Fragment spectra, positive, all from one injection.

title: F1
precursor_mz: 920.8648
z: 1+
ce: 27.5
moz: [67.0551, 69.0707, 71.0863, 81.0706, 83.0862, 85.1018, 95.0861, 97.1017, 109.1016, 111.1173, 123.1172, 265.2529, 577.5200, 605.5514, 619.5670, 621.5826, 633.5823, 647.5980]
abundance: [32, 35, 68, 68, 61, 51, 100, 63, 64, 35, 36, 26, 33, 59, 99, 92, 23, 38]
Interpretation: Level 3: TG 55:1 | C58H110O6 | [M+NH4]+. Eluted at 24.3 min.
Assigned peaks: 67.0551 = C5H7+; 69.0707 = C5H9+; 71.0863 = C5H11+; 81.0706 = C6H9+; 83.0862 = C6H11+; 85.1018 = C6H13+; 95.0861 = C7H11+; 97.1017 = C7H13+; 109.1016 = C8H13+; 111.1173 = C8H15+; 577.5200 = C37H69O4+; 605.5514 = C39H73O4+; 619.5670 = C40H75O4+; 621.5826 = C40H77O4+

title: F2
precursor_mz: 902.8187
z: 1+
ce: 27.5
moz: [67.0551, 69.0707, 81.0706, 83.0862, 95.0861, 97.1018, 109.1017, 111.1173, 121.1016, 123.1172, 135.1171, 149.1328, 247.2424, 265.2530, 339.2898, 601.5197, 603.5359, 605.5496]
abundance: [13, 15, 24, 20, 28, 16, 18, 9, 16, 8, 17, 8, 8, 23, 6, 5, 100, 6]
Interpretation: Likely formula C57H104O6 ([M+NH4]+, ion C57H108NO6+). Class: Glycerolipids. Estimated probability 1.00. Eluted at 24.5 min.
Assigned peaks: 67.0551 = C5H7+; 69.0707 = C5H9+; 81.0706 = C6H9+; 83.0862 = C6H11+; 95.0861 = C7H11+; 97.1018 = C7H13+; 109.1017 = C8H13+; 111.1173 = C8H15+; 247.2424 = C18H31+; 265.2530 = C18H33O+; 339.2898 = C21H39O3+; 603.5359 = C39H71O4+

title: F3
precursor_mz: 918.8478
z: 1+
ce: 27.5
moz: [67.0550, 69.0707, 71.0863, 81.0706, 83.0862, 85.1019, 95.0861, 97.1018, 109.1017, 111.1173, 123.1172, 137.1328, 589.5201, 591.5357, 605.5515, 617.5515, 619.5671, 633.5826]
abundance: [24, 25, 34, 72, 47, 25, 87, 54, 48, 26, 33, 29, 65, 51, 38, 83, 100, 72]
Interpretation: Lipid: TG 55:2 (C58H108O6, [M+NH4]+). Eluted at 24.1 min.
Assigned peaks: 67.0550 = C5H7+; 69.0707 = C5H9+; 71.0863 = C5H11+; 81.0706 = C6H9+; 83.0862 = C6H11+; 85.1019 = C6H13+; 95.0861 = C7H11+; 97.1018 = C7H13+; 109.1017 = C8H13+; 111.1173 = C8H15+; 137.1328 = C10H17+; 589.5201 = C38H69O4+; 591.5357 = C38H71O4+; 605.5515 = C39H73O4+; 617.5515 = C40H73O4+; 619.5671 = C40H75O4+; 633.5826 = C41H77O4+

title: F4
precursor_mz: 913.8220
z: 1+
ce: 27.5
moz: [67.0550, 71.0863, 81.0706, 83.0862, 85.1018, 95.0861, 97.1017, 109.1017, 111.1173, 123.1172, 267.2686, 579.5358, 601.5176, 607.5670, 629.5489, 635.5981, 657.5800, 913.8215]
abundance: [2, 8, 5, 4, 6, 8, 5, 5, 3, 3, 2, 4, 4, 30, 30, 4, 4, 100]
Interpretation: Ion formula probably C57H110NaO6+. Eluted at 25.1 min.
Assigned peaks: 67.0550 = C5H7+; 71.0863 = C5H11+; 81.0706 = C6H9+; 83.0862 = C6H11+; 85.1018 = C6H13+; 95.0861 = C7H11+; 97.1017 = C7H13+; 109.1017 = C8H13+; 111.1173 = C8H15+; 267.2686 = C18H35O+; 601.5176 = C37H70NaO4+; 629.5489 = C39H74NaO4+; 657.5800 = C41H78NaO4+; 913.8215 = precursor

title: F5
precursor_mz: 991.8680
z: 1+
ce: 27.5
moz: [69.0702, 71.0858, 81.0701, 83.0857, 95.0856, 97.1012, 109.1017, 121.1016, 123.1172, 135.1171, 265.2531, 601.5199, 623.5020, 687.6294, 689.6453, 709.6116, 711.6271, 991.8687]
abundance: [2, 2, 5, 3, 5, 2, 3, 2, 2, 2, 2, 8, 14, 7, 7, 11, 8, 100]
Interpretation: Ion formula probably C63H116NaO6+. Eluted at 24.6 min.
Assigned peaks: 69.0702 = C5H9+; 71.0858 = C5H11+; 81.0701 = C6H9+; 83.0857 = C6H11+; 95.0856 = C7H11+; 97.1012 = C7H13+; 109.1017 = C8H13+; 265.2531 = C18H33O+; 623.5020 = C39H68NaO4+; 687.6294 = C43H84NaO4+; 709.6116 = C45H82NaO4+; 711.6271 = C45H84NaO4+; 991.8687 = precursor

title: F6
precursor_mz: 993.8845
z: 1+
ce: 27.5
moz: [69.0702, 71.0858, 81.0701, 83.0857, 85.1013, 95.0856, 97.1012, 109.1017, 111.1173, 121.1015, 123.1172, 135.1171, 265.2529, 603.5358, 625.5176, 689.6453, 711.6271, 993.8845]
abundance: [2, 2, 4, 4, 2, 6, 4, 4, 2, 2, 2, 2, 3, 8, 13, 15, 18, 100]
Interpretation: Likely formula C63H118O6 ([M+Na]+, ion C63H118NaO6+). Class: Glycerolipids. Estimated probability 0.96. Eluted at 25.3 min.
Assigned peaks: 69.0702 = C5H9+; 71.0858 = C5H11+; 81.0701 = C6H9+; 83.0857 = C6H11+; 85.1013 = C6H13+; 95.0856 = C7H11+; 97.1012 = C7H13+; 109.1017 = C8H13+; 111.1173 = C8H15+; 265.2529 = C18H33O+; 625.5176 = C39H70NaO4+; 711.6271 = C45H84NaO4+; 993.8845 = precursor

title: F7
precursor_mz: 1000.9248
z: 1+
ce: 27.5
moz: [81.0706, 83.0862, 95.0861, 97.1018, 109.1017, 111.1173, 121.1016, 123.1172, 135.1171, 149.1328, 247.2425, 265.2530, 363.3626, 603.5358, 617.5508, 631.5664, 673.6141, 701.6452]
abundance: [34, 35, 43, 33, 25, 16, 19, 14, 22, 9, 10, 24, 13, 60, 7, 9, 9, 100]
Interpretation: Level 3: TG 61:3 | C64H118O6 | [M+NH4]+. Eluted at 24.5 min.
Assigned peaks: 81.0706 = C6H9+; 83.0862 = C6H11+; 95.0861 = C7H11+; 97.1018 = C7H13+; 109.1017 = C8H13+; 111.1173 = C8H15+; 247.2425 = C18H31+; 265.2530 = C18H33O+; 363.3626 = C25H47O+; 603.5358 = C39H71O4+; 673.6141 = C44H81O4+; 701.6452 = C46H85O4+

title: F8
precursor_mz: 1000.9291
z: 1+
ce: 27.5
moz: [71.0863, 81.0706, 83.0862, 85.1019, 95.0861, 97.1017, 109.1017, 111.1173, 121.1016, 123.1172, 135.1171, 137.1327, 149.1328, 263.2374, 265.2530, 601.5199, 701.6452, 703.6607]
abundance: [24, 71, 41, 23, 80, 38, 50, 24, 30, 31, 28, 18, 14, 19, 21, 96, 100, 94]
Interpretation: triacylglycerol; TG 61:3; C64H118O6; [M+NH4]+. Eluted at 25.0 min.
Assigned peaks: 71.0863 = C5H11+; 81.0706 = C6H9+; 83.0862 = C6H11+; 85.1019 = C6H13+; 95.0861 = C7H11+; 97.1017 = C7H13+; 109.1017 = C8H13+; 111.1173 = C8H15+; 137.1327 = C10H17+; 263.2374 = C18H31O+; 265.2530 = C18H33O+; 601.5199 = C39H69O4+; 701.6452 = C46H85O4+

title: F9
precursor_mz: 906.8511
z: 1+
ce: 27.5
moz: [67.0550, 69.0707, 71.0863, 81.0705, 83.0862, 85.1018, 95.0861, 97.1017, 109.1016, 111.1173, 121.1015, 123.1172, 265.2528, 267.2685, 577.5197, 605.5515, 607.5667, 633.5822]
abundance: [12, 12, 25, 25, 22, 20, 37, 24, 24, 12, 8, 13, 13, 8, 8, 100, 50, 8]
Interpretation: Lipid: TG 54:1 (C57H108O6, [M+NH4]+). Eluted at 24.0 min.
Assigned peaks: 67.0550 = C5H7+; 69.0707 = C5H9+; 71.0863 = C5H11+; 81.0705 = C6H9+; 83.0862 = C6H11+; 85.1018 = C6H13+; 95.0861 = C7H11+; 97.1017 = C7H13+; 109.1016 = C8H13+; 111.1173 = C8H15+; 605.5515 = C39H73O4+; 607.5667 = C39H75O4+

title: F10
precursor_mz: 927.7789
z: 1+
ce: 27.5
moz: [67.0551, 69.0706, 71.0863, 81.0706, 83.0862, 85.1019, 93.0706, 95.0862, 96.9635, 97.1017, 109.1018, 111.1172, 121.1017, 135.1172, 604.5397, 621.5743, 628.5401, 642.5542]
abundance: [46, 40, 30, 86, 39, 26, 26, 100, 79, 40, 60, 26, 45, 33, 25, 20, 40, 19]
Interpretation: Ion formula probably C57H108KO6+. Eluted at 24.1 min.
Assigned peaks: 67.0551 = C5H7+; 69.0706 = C5H9+; 71.0863 = C5H11+; 81.0706 = C6H9+; 83.0862 = C6H11+; 85.1019 = C6H13+; 93.0706 = C7H9+; 95.0862 = C7H11+; 97.1017 = C7H13+; 109.1018 = C8H13+; 111.1172 = C8H15+; 621.5743 = C42H78K+

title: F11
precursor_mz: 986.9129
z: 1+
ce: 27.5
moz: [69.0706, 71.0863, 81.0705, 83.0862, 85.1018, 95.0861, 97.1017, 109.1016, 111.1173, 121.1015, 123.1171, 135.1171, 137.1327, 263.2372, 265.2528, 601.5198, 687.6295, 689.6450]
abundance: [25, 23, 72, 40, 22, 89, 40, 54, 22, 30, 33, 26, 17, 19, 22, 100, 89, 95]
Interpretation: [M+NH4]+ of TG 60:3, C63H116O6 (rule-based lipid annotation). Eluted at 24.7 min.
Assigned peaks: 69.0706 = C5H9+; 71.0863 = C5H11+; 81.0705 = C6H9+; 83.0862 = C6H11+; 85.1018 = C6H13+; 95.0861 = C7H11+; 97.1017 = C7H13+; 109.1016 = C8H13+; 111.1173 = C8H15+; 137.1327 = C10H17+; 601.5198 = C39H69O4+; 687.6295 = C45H83O4+

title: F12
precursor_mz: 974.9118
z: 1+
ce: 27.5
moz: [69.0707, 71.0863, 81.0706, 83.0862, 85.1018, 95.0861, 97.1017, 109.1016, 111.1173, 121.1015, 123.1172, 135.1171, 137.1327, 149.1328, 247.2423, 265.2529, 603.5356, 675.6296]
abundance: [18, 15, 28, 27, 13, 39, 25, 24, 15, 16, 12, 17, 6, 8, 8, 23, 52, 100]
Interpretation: Level 3: TG 59:2 | C62H116O6 | [M+NH4]+. Eluted at 25.1 min.
Assigned peaks: 69.0707 = C5H9+; 71.0863 = C5H11+; 81.0706 = C6H9+; 83.0862 = C6H11+; 85.1018 = C6H13+; 95.0861 = C7H11+; 97.1017 = C7H13+; 109.1016 = C8H13+; 111.1173 = C8H15+; 137.1327 = C10H17+; 247.2423 = C18H31+; 265.2529 = C18H33O+; 603.5356 = C39H71O4+; 675.6296 = C44H83O4+

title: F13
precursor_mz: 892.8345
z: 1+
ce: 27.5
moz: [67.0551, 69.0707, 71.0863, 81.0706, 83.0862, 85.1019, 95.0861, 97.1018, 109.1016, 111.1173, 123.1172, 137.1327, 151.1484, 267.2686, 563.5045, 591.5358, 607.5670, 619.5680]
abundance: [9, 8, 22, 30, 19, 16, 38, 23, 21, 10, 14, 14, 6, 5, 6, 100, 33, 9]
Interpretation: [M+NH4]+ of TG 53:1, C56H106O6 (rule-based lipid annotation). Eluted at 24.5 min.
Assigned peaks: 67.0551 = C5H7+; 69.0707 = C5H9+; 71.0863 = C5H11+; 81.0706 = C6H9+; 83.0862 = C6H11+; 85.1019 = C6H13+; 95.0861 = C7H11+; 97.1018 = C7H13+; 109.1016 = C8H13+; 111.1173 = C8H15+; 137.1327 = C10H17+; 151.1484 = C11H19+; 267.2686 = C18H35O+; 563.5045 = C36H67O4+; 591.5358 = C38H71O4+; 607.5670 = C39H75O4+; 619.5680 = C40H75O4+

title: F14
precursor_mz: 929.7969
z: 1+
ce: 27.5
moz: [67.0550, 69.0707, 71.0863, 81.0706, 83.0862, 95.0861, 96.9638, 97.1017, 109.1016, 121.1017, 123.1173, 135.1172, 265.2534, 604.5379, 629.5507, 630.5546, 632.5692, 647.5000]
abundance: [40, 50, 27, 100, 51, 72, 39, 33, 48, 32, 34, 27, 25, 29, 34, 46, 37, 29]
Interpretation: Ion formula probably C57H110KO6+. Eluted at 25.1 min.
Assigned peaks: 67.0550 = C5H7+; 69.0707 = C5H9+; 71.0863 = C5H11+; 81.0706 = C6H9+; 83.0862 = C6H11+; 95.0861 = C7H11+; 97.1017 = C7H13+; 109.1016 = C8H13+; 265.2534 = C18H33O+

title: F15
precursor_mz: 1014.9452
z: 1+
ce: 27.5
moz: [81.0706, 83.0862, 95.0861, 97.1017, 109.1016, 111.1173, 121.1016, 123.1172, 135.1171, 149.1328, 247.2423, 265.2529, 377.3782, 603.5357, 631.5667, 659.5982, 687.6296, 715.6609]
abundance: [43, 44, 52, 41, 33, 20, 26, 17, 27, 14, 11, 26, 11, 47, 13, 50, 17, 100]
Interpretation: Lipid: TG 62:3 (C65H120O6, [M+NH4]+). Eluted at 25.1 min.
Assigned peaks: 81.0706 = C6H9+; 83.0862 = C6H11+; 95.0861 = C7H11+; 97.1017 = C7H13+; 109.1016 = C8H13+; 111.1173 = C8H15+; 247.2423 = C18H31+; 265.2529 = C18H33O+; 603.5357 = C39H71O4+; 659.5982 = C43H79O4+; 687.6296 = C45H83O4+; 715.6609 = C47H87O4+

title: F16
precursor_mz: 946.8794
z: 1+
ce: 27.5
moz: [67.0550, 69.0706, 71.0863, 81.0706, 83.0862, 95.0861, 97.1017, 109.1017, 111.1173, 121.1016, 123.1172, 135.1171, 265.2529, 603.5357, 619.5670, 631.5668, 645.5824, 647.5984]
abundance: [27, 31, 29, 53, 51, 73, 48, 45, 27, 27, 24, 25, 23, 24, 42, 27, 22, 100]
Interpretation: Level 3: TG 57:2 | C60H112O6 | [M+NH4]+. Eluted at 24.0 min.
Assigned peaks: 67.0550 = C5H7+; 69.0706 = C5H9+; 71.0863 = C5H11+; 81.0706 = C6H9+; 83.0862 = C6H11+; 95.0861 = C7H11+; 97.1017 = C7H13+; 109.1017 = C8H13+; 111.1173 = C8H15+; 265.2529 = C18H33O+; 603.5357 = C39H71O4+; 619.5670 = C40H75O4+; 631.5668 = C41H75O4+; 647.5984 = C42H79O4+

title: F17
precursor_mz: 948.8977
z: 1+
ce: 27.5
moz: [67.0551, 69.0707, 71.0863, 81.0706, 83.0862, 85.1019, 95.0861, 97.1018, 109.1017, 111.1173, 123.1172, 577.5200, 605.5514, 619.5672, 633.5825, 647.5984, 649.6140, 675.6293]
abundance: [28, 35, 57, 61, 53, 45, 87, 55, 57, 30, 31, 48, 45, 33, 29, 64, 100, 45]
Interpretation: Level 3: TG 57:1 | C60H114O6 | [M+NH4]+. Eluted at 25.3 min.
Assigned peaks: 67.0551 = C5H7+; 69.0707 = C5H9+; 71.0863 = C5H11+; 81.0706 = C6H9+; 83.0862 = C6H11+; 85.1019 = C6H13+; 95.0861 = C7H11+; 97.1018 = C7H13+; 109.1017 = C8H13+; 111.1173 = C8H15+; 577.5200 = C37H69O4+; 605.5514 = C39H73O4+; 619.5672 = C40H75O4+; 633.5825 = C41H77O4+; 647.5984 = C42H79O4+; 649.6140 = C42H81O4+

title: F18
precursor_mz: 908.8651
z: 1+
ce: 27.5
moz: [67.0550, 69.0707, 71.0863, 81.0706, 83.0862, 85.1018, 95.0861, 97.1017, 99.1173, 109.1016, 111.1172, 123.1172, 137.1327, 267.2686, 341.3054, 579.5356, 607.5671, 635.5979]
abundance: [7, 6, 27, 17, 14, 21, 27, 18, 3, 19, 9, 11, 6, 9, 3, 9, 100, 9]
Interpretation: triacylglycerol; TG 54:0; C57H110O6; [M+NH4]+. Eluted at 25.2 min.
Assigned peaks: 67.0550 = C5H7+; 69.0707 = C5H9+; 71.0863 = C5H11+; 81.0706 = C6H9+; 83.0862 = C6H11+; 85.1018 = C6H13+; 95.0861 = C7H11+; 97.1017 = C7H13+; 109.1016 = C8H13+; 111.1172 = C8H15+; 137.1327 = C10H17+; 579.5356 = C37H71O4+; 607.5671 = C39H75O4+

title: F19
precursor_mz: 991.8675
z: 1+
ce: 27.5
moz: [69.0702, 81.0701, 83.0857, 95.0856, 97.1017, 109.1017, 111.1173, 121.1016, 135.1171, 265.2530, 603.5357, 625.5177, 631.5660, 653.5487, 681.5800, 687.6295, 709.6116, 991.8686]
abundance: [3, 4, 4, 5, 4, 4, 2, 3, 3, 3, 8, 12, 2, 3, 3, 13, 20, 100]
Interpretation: Ion formula probably C63H116NaO6+. Eluted at 24.2 min.
Assigned peaks: 69.0702 = C5H9+; 81.0701 = C6H9+; 83.0857 = C6H11+; 95.0856 = C7H11+; 97.1017 = C7H13+; 109.1017 = C8H13+; 111.1173 = C8H15+; 265.2530 = C18H33O+; 625.5177 = C39H70NaO4+; 631.5660 = C39H76NaO4+; 653.5487 = C41H74NaO4+; 709.6116 = C45H82NaO4+; 991.8686 = precursor

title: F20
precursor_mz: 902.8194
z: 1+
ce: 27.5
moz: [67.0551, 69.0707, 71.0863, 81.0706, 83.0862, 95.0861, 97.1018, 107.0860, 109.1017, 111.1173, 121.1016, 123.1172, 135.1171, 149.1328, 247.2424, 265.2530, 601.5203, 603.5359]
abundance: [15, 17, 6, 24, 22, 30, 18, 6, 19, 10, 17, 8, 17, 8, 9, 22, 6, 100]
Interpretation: Likely formula C57H104O6 ([M+NH4]+, ion C57H108NO6+). Estimated probability 1.00. Eluted at 24.0 min.
Assigned peaks: 67.0551 = C5H7+; 69.0707 = C5H9+; 71.0863 = C5H11+; 81.0706 = C6H9+; 83.0862 = C6H11+; 95.0861 = C7H11+; 97.1018 = C7H13+; 107.0860 = C8H11+; 109.1017 = C8H13+; 111.1173 = C8H15+; 247.2424 = C18H31+; 265.2530 = C18H33O+; 601.5203 = C39H69O4+; 603.5359 = C39H71O4+

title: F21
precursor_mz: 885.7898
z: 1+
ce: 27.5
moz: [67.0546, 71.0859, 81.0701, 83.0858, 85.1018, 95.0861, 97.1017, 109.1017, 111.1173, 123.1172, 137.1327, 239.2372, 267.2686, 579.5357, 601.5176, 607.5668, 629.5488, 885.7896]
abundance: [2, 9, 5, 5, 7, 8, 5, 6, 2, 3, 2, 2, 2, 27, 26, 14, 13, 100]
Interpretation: Likely formula C55H106O6 ([M+Na]+, ion C55H106NaO6+). Estimated probability 0.93. Eluted at 24.2 min.
Assigned peaks: 67.0546 = C5H7+; 71.0859 = C5H11+; 81.0701 = C6H9+; 83.0858 = C6H11+; 85.1018 = C6H13+; 95.0861 = C7H11+; 97.1017 = C7H13+; 109.1017 = C8H13+; 111.1173 = C8H15+; 137.1327 = C10H17+; 239.2372 = C16H31O+; 267.2686 = C18H35O+; 601.5176 = C37H70NaO4+; 629.5488 = C39H74NaO4+; 885.7896 = precursor

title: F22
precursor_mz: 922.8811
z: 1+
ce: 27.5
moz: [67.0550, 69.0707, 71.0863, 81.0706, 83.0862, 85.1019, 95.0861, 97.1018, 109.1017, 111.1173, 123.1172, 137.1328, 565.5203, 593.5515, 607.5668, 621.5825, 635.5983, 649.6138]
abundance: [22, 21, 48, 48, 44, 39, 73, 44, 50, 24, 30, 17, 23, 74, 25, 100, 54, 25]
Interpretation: Lipid: TG 55:0 (C58H112O6, [M+NH4]+). Eluted at 25.2 min.
Assigned peaks: 67.0550 = C5H7+; 69.0707 = C5H9+; 71.0863 = C5H11+; 81.0706 = C6H9+; 83.0862 = C6H11+; 85.1019 = C6H13+; 95.0861 = C7H11+; 97.1018 = C7H13+; 109.1017 = C8H13+; 111.1173 = C8H15+; 137.1328 = C10H17+; 565.5203 = C36H69O4+; 593.5515 = C38H73O4+; 607.5668 = C39H75O4+; 621.5825 = C40H77O4+; 635.5983 = C41H79O4+; 649.6138 = C42H81O4+

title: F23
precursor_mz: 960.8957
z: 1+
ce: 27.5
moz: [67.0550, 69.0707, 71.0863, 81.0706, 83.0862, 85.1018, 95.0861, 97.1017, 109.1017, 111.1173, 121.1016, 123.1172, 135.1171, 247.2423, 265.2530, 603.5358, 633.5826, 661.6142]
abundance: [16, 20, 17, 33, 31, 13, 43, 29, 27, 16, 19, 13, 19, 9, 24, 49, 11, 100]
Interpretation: Level 3: TG 58:2 | C61H114O6 | [M+NH4]+. Eluted at 24.6 min.
Assigned peaks: 67.0550 = C5H7+; 69.0707 = C5H9+; 71.0863 = C5H11+; 81.0706 = C6H9+; 83.0862 = C6H11+; 85.1018 = C6H13+; 95.0861 = C7H11+; 97.1017 = C7H13+; 109.1017 = C8H13+; 111.1173 = C8H15+; 247.2423 = C18H31+; 265.2530 = C18H33O+; 603.5358 = C39H71O4+; 633.5826 = C41H77O4+; 661.6142 = C43H81O4+

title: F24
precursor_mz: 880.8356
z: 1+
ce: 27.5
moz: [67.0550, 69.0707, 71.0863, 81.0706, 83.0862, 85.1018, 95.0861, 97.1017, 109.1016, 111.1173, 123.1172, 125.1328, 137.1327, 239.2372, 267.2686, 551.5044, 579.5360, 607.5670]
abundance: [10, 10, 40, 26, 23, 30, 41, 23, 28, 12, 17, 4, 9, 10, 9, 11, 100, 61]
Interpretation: [M+NH4]+ of TG 52:0, C55H106O6 (rule-based lipid annotation). Only the total of carbons and double bonds is known. Eluted at 24.1 min.
Assigned peaks: 67.0550 = C5H7+; 69.0707 = C5H9+; 71.0863 = C5H11+; 81.0706 = C6H9+; 83.0862 = C6H11+; 85.1018 = C6H13+; 95.0861 = C7H11+; 97.1017 = C7H13+; 109.1016 = C8H13+; 111.1173 = C8H15+; 125.1328 = C9H17+; 137.1327 = C10H17+; 239.2372 = C16H31O+; 551.5044 = C35H67O4+; 579.5360 = C37H71O4+; 607.5670 = C39H75O4+

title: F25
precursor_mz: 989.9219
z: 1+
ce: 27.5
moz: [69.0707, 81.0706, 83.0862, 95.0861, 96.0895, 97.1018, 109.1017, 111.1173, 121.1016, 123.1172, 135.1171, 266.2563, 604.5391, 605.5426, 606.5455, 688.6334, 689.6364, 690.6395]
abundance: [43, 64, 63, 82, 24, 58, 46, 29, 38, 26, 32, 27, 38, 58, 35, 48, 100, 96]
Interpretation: Ion formula C62H121N2O6+; adduct and structure open. This ion alone may not settle the call. Estimated probability 0.97. Eluted at 24.1 min.
Assigned peaks: 69.0707 = C5H9+; 81.0706 = C6H9+; 83.0862 = C6H11+; 95.0861 = C7H11+; 97.1018 = C7H13+; 109.1017 = C8H13+; 111.1173 = C8H15+; 605.5426 = C38H71NO4+•; 689.6364 = C44H83NO4+•

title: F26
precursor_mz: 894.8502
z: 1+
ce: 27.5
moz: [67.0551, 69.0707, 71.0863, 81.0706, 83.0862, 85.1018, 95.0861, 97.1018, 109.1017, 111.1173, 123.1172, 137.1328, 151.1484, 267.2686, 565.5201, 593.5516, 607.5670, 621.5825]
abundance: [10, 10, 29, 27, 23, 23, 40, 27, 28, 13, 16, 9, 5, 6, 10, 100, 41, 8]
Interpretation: triacylglycerol; TG 53:0; C56H108O6; [M+NH4]+. Eluted at 24.3 min.
Assigned peaks: 67.0551 = C5H7+; 69.0707 = C5H9+; 71.0863 = C5H11+; 81.0706 = C6H9+; 83.0862 = C6H11+; 85.1018 = C6H13+; 95.0861 = C7H11+; 97.1018 = C7H13+; 109.1017 = C8H13+; 111.1173 = C8H15+; 137.1328 = C10H17+; 151.1484 = C11H19+; 267.2686 = C18H35O+; 565.5201 = C36H69O4+; 593.5516 = C38H73O4+; 607.5670 = C39H75O4+; 621.5825 = C40H77O4+

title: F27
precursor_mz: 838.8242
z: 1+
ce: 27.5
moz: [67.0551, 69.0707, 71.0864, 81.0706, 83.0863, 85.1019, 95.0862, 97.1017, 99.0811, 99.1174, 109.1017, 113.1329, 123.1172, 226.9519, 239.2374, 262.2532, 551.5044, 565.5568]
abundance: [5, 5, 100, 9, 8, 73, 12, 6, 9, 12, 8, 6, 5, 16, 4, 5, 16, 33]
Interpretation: Ion formula probably C53H108NO5+. Eluted at 24.5 min.
Assigned peaks: 67.0551 = C5H7+; 69.0707 = C5H9+; 71.0864 = C5H11+; 81.0706 = C6H9+; 83.0863 = C6H11+; 85.1019 = C6H13+; 95.0862 = C7H11+; 97.1017 = C7H13+; 99.0811 = C6H11O+; 99.1174 = C7H15+; 109.1017 = C8H13+; 113.1329 = C8H17+; 239.2374 = C16H31O+; 262.2532 = C18H32N+; 565.5568 = C37H73O3+

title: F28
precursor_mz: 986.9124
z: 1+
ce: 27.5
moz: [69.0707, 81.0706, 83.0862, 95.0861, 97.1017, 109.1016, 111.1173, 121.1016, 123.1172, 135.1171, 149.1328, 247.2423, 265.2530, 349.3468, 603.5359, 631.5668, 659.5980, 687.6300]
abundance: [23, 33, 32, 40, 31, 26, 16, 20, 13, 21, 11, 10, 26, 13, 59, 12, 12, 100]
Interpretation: Lipid: TG 60:3 (C63H116O6, [M+NH4]+). Eluted at 24.1 min.
Assigned peaks: 69.0707 = C5H9+; 81.0706 = C6H9+; 83.0862 = C6H11+; 95.0861 = C7H11+; 97.1017 = C7H13+; 109.1016 = C8H13+; 111.1173 = C8H15+; 247.2423 = C18H31+; 265.2530 = C18H33O+; 603.5359 = C39H71O4+; 631.5668 = C41H75O4+; 687.6300 = C45H83O4+

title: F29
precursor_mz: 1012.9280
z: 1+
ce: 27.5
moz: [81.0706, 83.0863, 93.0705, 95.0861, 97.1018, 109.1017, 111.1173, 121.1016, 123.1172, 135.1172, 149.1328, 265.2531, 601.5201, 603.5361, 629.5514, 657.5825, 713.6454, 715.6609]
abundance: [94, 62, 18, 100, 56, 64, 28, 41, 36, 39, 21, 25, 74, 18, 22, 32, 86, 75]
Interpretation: Lipid: TG 62:4 (C65H118O6, [M+NH4]+). Eluted at 24.2 min.
Assigned peaks: 81.0706 = C6H9+; 83.0863 = C6H11+; 93.0705 = C7H9+; 95.0861 = C7H11+; 97.1018 = C7H13+; 109.1017 = C8H13+; 111.1173 = C8H15+; 265.2531 = C18H33O+; 601.5201 = C39H69O4+; 603.5361 = C39H71O4+; 629.5514 = C41H73O4+; 657.5825 = C43H77O4+; 713.6454 = C47H85O4+; 715.6609 = C47H87O4+

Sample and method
Organism or sample type: Homo sapiens
MS platform: Thermo Q Exactive Orbitrap
Preparation in this study: Three-phase extraction (Hex:EtAc:ACN:water) with SPLASH internal standards; hexane and ACN phases analysed separately; reversed-phase Accucore C18 LC, Q Exactive Orbitrap, positive mode, dd-MS2.
Sample metadata: clinical group: healthy; material: adipose tissue; extract: hexane phase (neutral lipids); sample source: Gluteal WAT; chromatography: Reversed phase; Thermo Accucore C18 (150 x 2.1mm,2.6um)
Title: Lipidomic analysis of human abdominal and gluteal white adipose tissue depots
